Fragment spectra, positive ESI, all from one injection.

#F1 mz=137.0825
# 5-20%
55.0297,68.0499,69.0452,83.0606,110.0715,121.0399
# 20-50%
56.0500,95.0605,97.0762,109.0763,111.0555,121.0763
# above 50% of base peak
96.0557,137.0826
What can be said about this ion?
Composition C6H9N4+; not identified further. Observed at 426 s.

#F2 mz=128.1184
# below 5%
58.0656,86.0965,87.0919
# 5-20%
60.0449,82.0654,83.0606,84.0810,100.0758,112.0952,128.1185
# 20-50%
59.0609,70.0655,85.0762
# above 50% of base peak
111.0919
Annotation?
Composition C6H14N3+; not identified further. Observed at 423 s.
Ranked candidates for C6H13N3 [M+H]+: 2-(2-methyl-4,5-dihydroimidazol-1-yl)ethanamine, CC1=NCCN1CCN: 0.10; other: 0.90

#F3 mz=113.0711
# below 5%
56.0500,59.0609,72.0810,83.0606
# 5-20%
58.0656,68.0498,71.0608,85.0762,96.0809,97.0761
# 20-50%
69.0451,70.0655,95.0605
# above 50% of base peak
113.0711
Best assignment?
Ion C5H9N2O+, likely [M+H]+ of C5H8N2O; structure open. Observed at 422 s.
Ranked candidates for C5H8N2O [M+H]+: OCCn1ccnc1: 0.25; other: 0.75

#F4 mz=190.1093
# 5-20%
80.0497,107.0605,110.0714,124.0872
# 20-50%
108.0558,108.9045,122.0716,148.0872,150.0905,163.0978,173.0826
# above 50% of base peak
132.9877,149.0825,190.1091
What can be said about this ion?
Composition C9H12N5+; not identified further. Observed at 427 s.

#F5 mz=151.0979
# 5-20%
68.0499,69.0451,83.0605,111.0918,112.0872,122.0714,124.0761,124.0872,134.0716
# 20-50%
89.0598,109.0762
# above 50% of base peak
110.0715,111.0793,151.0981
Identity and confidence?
Composition C7H11N4+; not identified further. Observed at 424 s.

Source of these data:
Source: Homo sapiens
Mass spectrometer: Q Exactive
Study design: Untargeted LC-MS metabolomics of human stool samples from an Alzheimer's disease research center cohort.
Sample metadata: material: stool
Dataset: U19 Stanford ADRC Samples
MassIVE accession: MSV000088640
